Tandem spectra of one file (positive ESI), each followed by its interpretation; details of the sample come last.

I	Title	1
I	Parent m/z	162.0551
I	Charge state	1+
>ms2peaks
89.0385   2 [C7H5+ (C2H3NO2 lost)]
91.0543   1 [C7H7+ (C2HNO2 lost)]
101.0991   1
106.0651   2 [C7H8N+ (C2O2 lost)]
107.0493   1 [C7H7O+ (C2HNO lost)]
116.0495   18 [C8H6N+ (CH2O2 lost)]
117.9790   1
130.9369   1
134.0601   16 [C8H8NO+ (CO lost)]
144.0445   16 [C9H6NO+ (H2O lost)]
162.0550   100 [precursor]
//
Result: Likely formula C9H7NO2 ([M+H]+, ion C9H8NO2+). RT = 3.4 min.
Candidates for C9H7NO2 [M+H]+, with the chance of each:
Quinoline-4,8-diol, Oc1ccnc2c(O)cccc12 (6%)
quinoline-2,6-diol, Oc1ccc2nc(O)ccc2c1 (5%)
1,5-isoquinolinediol, O=c1[nH]ccc2c(O)cccc12 (4%)
4,6-Dihydroxyquinoline, O=c1cc[nH]c2ccc(O)cc12 (4%)
none of these (81%)

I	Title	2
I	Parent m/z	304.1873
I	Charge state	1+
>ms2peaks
56.0497   20 [C3H6N+]
70.0651   11 [C4H8N+]
74.0600   82 [C3H8NO+]
84.0444   16 [C4H6NO+]
84.0809   10 [C5H10N+]
86.0964   49 [C5H12N+]
100.0758   11 [C5H10NO+]
101.0709   31 [C4H9N2O+]
113.0596   7 [C6H9O2+]
132.1019   25 [C6H14NO2+]
145.0972   94 [C6H13N2O2+]
173.0921   100 [C7H13N2O3+]
203.1386   15 [C9H19N2O3+]
304.1842   7 [precursor]
//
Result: Likely formula C13H25N3O5 ([M+H]+, ion C13H26N3O5+). RT = 3.2 min.
Candidates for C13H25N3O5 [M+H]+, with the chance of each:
Thr-Ala-Ile, CCC(C)C(NC(=O)C(C)NC(=O)C(N)C(C)O)C(=O)O (26%)
Thr-Ala-Leu, CC(C)CC(NC(=O)C(C)NC(=O)C(N)C(C)O)C(=O)O (9%)
none of these (65%)

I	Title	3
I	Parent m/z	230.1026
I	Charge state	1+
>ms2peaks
70.0651   81 [C4H8N+]
71.0684   6
86.0963   46 [C5H12N+]
87.0440   25 [C4H7O2+]
87.0998   7
114.0552   11 [C5H8NO2+]
115.0391   10 [C5H7O3+]
116.0706   70 [C5H10NO2+]
117.0741   8
184.0968   88 [C9H14NO3+ (CH2O2 lost)]
212.0917   100 [C10H14NO4+ (H2O lost)]
230.1027   12 [precursor]
//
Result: Likely formula C10H15NO5 ([M+H]+, ion C10H16NO5+). RT = 3.3 min.
Candidates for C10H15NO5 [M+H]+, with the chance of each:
1-(4-carboxybutanoyl)pyrrolidine-2-carboxylic acid, O=C(O)CCCC(=O)N1CCCC1C(=O)O (16%)
CC(CC(=O)O)C(=O)N1CCCC1C(=O)O (16%)
1-[(3R)-3-carboxybutanoyl]pyrrolidine-2-carboxylic acid, CC(CC(=O)N1CCCC1C(=O)O)C(=O)O (16%)
none of these (52%)

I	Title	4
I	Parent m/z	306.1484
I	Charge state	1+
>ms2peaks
55.0545   5 [C4H7+]
56.0496   9 [C3H6N+]
61.0109   4 [C2H5S+]
70.0651   8 [C4H8N+]
72.0808   100 [C4H10N+]
84.0809   4
86.0963   10 [C5H12N+]
104.0528   14 [C4H10NS+]
110.0714   5 [C5H8N3+]
129.1022   55 [C6H13N2O+]
133.0315   11 [C5H9O2S+]
150.0584   39 [C5H12NO2S+]
157.0972   17 [C7H13N2O2+]
207.0807   11 [C7H15N2O3S+ (C5H9NO lost)]
//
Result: Likely formula C12H23N3O4S ([M+H]+, ion C12H24N3O4S+). RT = 3.2 min.
Candidates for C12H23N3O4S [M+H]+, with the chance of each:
Val-Gly-Met, CSCCC(NC(=O)CNC(=O)C(N)C(C)C)C(=O)O (23%)
Gly-Val-Met, CSCCC(NC(=O)C(NC(=O)CN)C(C)C)C(=O)O (10%)
none of these (67%)

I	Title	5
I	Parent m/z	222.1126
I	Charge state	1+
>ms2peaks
58.0654   6 [C3H8N+]
74.0600   41 [C3H8NO+]
107.0492   100 [C7H7O+]
119.0492   6 [C8H7O+]
121.0650   4 [C8H9O+]
149.0598   7 [C9H9O2+ (C3H7NO lost)]
163.1227   6
178.1229   3
222.1123   26 [precursor]
//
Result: Likely formula C12H15NO3 ([M+H]+, ion C12H16NO3+). RT = 3.4 min

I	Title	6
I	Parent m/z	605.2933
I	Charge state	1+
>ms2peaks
70.0652   100 [C4H8N+]
72.0808   13 [C4H10N+]
74.0599   7 [C3H8NO+]
84.0443   18 [C4H6NO+]
84.0808   17 [C5H10N+]
86.0964   13 [C5H12N+]
110.0714   14 [C5H8N3+]
115.0865   25 [C5H11N2O+]
116.0707   7 [C5H10NO2+]
129.1022   9 [C6H13N2O+]
136.0762   15 [C8H10NO+]
192.1020   8 [C11H14NO2+]
226.1185   43 [C10H16N3O3+]
341.1819   31
//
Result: Likely formula C28H40N6O9 ([M+H]+, ion C28H41N6O9+). RT = 3.3 min.
Candidates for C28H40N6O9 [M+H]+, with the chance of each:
CC(O)C(N)C(=O)NC(Cc1ccc(O)cc1)C(=O)N1CCCC1C(=O)NC(CCC(N)=O)C(=O)N1CCCC1C(=O)O (in silico) (8%)
CC(O)C(NC(=O)C(N)Cc1ccc(O)cc1)C(=O)N1CCCC1C(=O)NC(CCC(N)=O)C(=O)N1CCCC1C(=O)O (in silico) (4%)
none of these (88%)

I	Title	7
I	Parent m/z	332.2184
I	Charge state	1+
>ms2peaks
55.0546   4 [C4H7+]
69.0699   8 [C5H9+]
70.0653   6 [C4H8N+]
72.0807   28 [C4H10N+]
84.0806   5 [C5H10N+]
86.0964   100 [C5H12N+]
121.1012   6 [C9H13+]
139.1118   8 [C9H15O+]
185.1649   13 [C10H21N2O+]
199.1805   16 [C11H23N2O+]
203.1273   9 [C10H19O4+]
213.1598   10 [C11H21N2O2+]
227.1752   7 [C12H23N2O2+]
259.1907   11 [C14H27O4+ (CH3N3O lost)]
//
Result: Likely formula C15H29N3O5 ([M+H]+, ion C15H30N3O5+). RT = 3.1 min.
Candidates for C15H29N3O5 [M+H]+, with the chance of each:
Leu-Val-Thr, CC(C)CC(N)C(=O)NC(C(=O)NC(C(=O)O)C(C)O)C(C)C (12%)
Ile-Val-Thr, CCC(C)C(N)C(=O)NC(C(=O)NC(C(=O)O)C(C)O)C(C)C (8%)
none of these (80%)

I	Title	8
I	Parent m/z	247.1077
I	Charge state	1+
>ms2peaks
129.0696   16 [C10H9+]
130.0651   12 [C9H8N+]
132.0810   7 [C9H10N+]
144.0809   13 [C10H10N+]
146.0601   8 [C9H8NO+]
156.0809   100 [C11H10N+ (C2H5NO3 lost)]
160.0757   5 [C10H10NO+ (C3H5NO2 lost)]
170.0602   11 [C11H8NO+ (C2H7NO2 lost)]
174.0914   19 [C11H12NO+ (C2H3NO2 lost)]
184.0759   10 [C12H10NO+ (CH5NO2 lost)]
188.0710   10 [C11H10NO2+ (C2H5NO lost)]
229.0968   9 [C13H13N2O2+ (H2O lost)]
230.0811   23 [C13H12NO3+ (NH3 lost)]
247.1082   22 [precursor]
//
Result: Likely formula C13H14N2O3 ([M+H]+, ion C13H15N2O3+). RT = 3.4 min.
Candidates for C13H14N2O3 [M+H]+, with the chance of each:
O=C(O)C1Cc2c([nH]c3ccccc23)C(CO)N1 (43%)
2-amino-5-(1H-indol-3-yl)-4-oxopentanoic acid, NC(CC(=O)Cc1c[nH]c2ccccc12)C(=O)O (4%)
none of these (53%)

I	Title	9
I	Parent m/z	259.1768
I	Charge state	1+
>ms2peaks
55.0545   10 [C4H7+]
70.0652   25 [C4H8N+]
72.0808   43 [C4H10N+]
100.0757   20 [C5H10NO+]
101.0600   7 [C5H9O2+]
118.0865   7 [C5H12NO2+]
120.0808   43 [C8H10N+]
146.0604   7
154.1227   44 [C9H16NO+]
160.1081   55 [C6H14N3O2+ (C5H9NO lost)]
175.1186   10 [C6H15N4O2+ (C5H8O lost)]
200.1280   52 [C10H18NO3+ (CH5N3 lost)]
219.1480   9
259.1762   100 [precursor]
//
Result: Likely formula C11H22N4O3 ([M+H]+, ion C11H23N4O3+). RT = 3.1 min.
Candidates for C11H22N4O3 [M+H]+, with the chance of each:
CC(C)C(NC(=O)CCCCNC(=N)N)C(=O)O (in silico) (18%)
5-[5-(diaminomethylideneamino)pentanoylamino]pentanoic acid, NC(N)=NCCCCC(=O)NCCCCC(=O)O (4%)
none of these (78%)

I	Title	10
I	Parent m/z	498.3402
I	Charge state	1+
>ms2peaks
60.0558   4
69.0699   4 [C5H9+]
70.0651   76 [C4H8N+]
86.0964   76 [C5H12N+]
112.0870   6 [C5H10N3+]
115.0867   8 [C5H11N2O+]
116.0708   6 [C5H10NO2+]
140.0819   11 [C6H10N3O+]
158.0924   9 [C6H12N3O2+]
175.1190   19 [C6H15N4O2+]
199.1804   8 [C11H23N2O+]
255.1448   18 [C11H19N4O3+]
272.1714   11 [C11H22N5O3+]
498.3396   100 [precursor]
//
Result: The ion is C23H44N7O5+. RT = 3.2 min

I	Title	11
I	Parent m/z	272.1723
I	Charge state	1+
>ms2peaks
60.0558   11
70.0651   100 [C4H8N+]
72.0808   7 [C4H10N+]
84.0808   6 [C5H10N+]
86.0964   17 [C5H12N+]
112.0870   6 [C5H10N3+]
116.0705   10 [C5H10NO2+]
128.1070   5 [C7H14NO+]
140.0817   5 [C6H10N3O+]
157.1080   4
158.0927   5 [C6H12N3O2+]
175.1189   45 [C6H15N4O2+ (C5H7NO lost)]
255.1422   5
272.1718   89 [precursor]
//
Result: Likely formula C11H21N5O3 ([M+H]+, ion C11H22N5O3+). Class: Carboxylic acids and derivatives. RT = 3.2 min.
Candidates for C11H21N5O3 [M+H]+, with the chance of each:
NC(N)=NCCCC(N)C(=O)N1CCCC1C(=O)O (40%)
Prolylarginine, N=C(N)NCCCC(NC(=O)C1CCCN1)C(=O)O (7%)
none of these (53%)

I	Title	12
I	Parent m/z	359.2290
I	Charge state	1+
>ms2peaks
69.0698   3
70.0651   24 [C4H8N+]
72.0808   15 [C4H10N+]
84.0445   4 [C4H6NO+]
84.0807   17 [C5H10N+]
86.0964   100 [C5H12N+]
87.0554   4
116.0707   4
129.1020   4 [C6H13N2O+]
133.0607   13 [C4H9N2O3+]
199.1806   22 [C11H23N2O+]
227.1749   16 [C12H23N2O2+]
245.1135   4
246.1450   6 [C10H20N3O4+]
//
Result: Likely formula C16H30N4O5 ([M+H]+, ion C16H31N4O5+). RT = 3.2 min

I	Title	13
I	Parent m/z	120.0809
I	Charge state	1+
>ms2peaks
79.0213   1
91.0541   3 [C7H7+ (CH3N lost)]
92.0496   2 [C6H6N+ (C2H4 lost)]
93.0700   7 [C7H9+ (HCN lost)]
95.0493   1
103.0542   28 [C8H7+ (NH3 lost)]
120.0808   100 [precursor]
//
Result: The ion is C8H10N+. RT = 3.4 min

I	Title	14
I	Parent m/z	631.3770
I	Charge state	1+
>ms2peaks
70.0651   37 [C4H8N+]
72.0808   8 [C4H10N+]
74.0600   6 [C3H8NO+]
84.0444   14 [C4H6NO+]
84.0807   15 [C5H10N+]
86.0964   97 [C5H12N+]
102.0549   9 [C4H8NO2+]
115.0868   7 [C5H11N2O+]
116.0709   11 [C5H10NO2+]
158.0926   7 [C6H12N3O2+]
175.1192   13 [C6H15N4O2+]
199.1810   8 [C11H23N2O+]
203.1030   7 [C8H15N2O4+]
631.3768   100 [precursor]
//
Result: The ion is C27H51N8O9+. Class: Polypeptides. RT = 3.2 min

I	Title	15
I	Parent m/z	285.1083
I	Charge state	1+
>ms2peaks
70.0652   4 [C4H8N+]
80.0494   3
82.0652   5 [C5H8N+]
84.0807   39 [C5H10N+]
130.0865   8 [C6H12NO2+]
134.0965   100 [C9H12N+]
178.0862   6 [C10H12NO2+]
197.1285   39 [C10H17N2O2+ (C2O4 lost)]
239.1030   6 [C11H15N2O4+ (CH2O2 lost)]
285.1085   3 [precursor]
//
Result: Formula only (level 4): C12H16N2O6, [M+H]+. RT = 3.3 min

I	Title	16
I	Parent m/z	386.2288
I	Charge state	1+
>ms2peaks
70.0652   15 [C4H8N+]
72.0810   5 [C4H10N+]
83.0603   12 [C4H7N2+]
84.0444   5 [C4H6NO+]
84.0809   5 [C5H10N+]
86.0964   15 [C5H12N+]
93.0450   6 [C5H5N2+]
95.0604   14 [C5H7N2+]
110.0713   100 [C5H8N3+]
112.0867   6 [C5H10N3+]
156.0768   17 [C6H10N3O2+]
340.2228   22 [C17H30N3O4+ (CH2O2 lost)]
386.2281   92 [precursor]
//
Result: Tentative composition C18H32N3O6+. RT = 3.4 min

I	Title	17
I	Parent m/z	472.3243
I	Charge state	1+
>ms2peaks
70.0651   56 [C4H8N+]
72.0808   18 [C4H10N+]
84.0444   15 [C4H6NO+]
84.0807   27 [C5H10N+]
86.0964   100 [C5H12N+]
110.0713   11 [C5H8N3+]
115.0865   6 [C5H11N2O+]
116.0706   8 [C5H10NO2+]
129.1024   16 [C6H13N2O+]
157.1336   17 [C8H17N2O+]
158.0928   6 [C6H12N3O2+]
175.1192   12 [C6H15N4O2+]
463.7882   6
472.3247   73 [precursor]
//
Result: Likely formula C21H41N7O5 ([M+H]+, ion C21H42N7O5+). Class: Polypeptides. RT = 3.3 min

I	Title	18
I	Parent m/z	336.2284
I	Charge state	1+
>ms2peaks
58.0653   3
70.0651   11 [C4H8N+]
72.0807   14 [C4H10N+]
86.0965   4 [C5H12N+]
100.0757   10 [C5H10NO+]
107.0491   67 [C7H7O+]
114.0913   7 [C6H12NO+]
136.0761   5 [C8H10NO+]
149.0599   8 [C9H9O2+]
206.1176   100 [C12H16NO2+]
336.2278   99 [precursor]
//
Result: Likely formula C18H29N3O3 ([M+H]+, ion C18H30N3O3+). RT = 3.2 min.
Candidates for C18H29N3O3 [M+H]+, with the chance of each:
CC(=O)NCCCCNCCCNC(=O)CCc1ccc(O)cc1 (in silico) (20%)
CC(=O)NCCCNCCCCNC(=O)CCc1ccc(O)cc1 (in silico) (3%)
none of these (77%)

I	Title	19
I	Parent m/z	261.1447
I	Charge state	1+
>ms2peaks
69.0699   9
84.0443   58 [C4H6NO+]
86.0963   100 [C5H12N+]
130.0499   13 [C5H8NO3+]
132.1019   49 [C6H14NO2+]
170.1172   3 [C9H16NO2+ (C2H5NO3 lost)]
198.1125   12 [C10H16NO3+ (CH5NO2 lost)]
244.1177   10 [C11H18NO5+ (NH3 lost)]
261.1442   22 [precursor]
//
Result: Putatively gamma-Glutamylleucine (C11H20N2O5, [M+H]+): CC(C)CC(NC(=O)CCC(N)C(=O)O)C(=O)O No standard was run, so an isomer is possible. RT = 3.1 min

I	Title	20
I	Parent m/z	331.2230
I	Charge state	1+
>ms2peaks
56.0497   3
70.0651   8 [C4H8N+]
72.0808   5 [C4H10N+]
84.0807   100 [C5H10N+]
86.0962   7 [C5H12N+]
130.0864   36 [C6H12NO2+]
268.1903   15 [C15H26NO3+ (CH5NO2 lost)]
331.2225   50 [precursor]
//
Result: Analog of Lys-C8:0 (CCCCCCCC(=O)NC(CCCCN)C(=O)O); mass difference +58.0055, +C2H2O2. (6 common, 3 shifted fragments) Formula C16H30N2O5, [M+H]+. The formula is firmer than the structure. RT = 3.3 min

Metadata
Source: Mus musculus
Mass spectrometer: Q Exactive
Extract: 70% methanol
Material: cecum
Dataset: BAAT knockout mouse metabolome
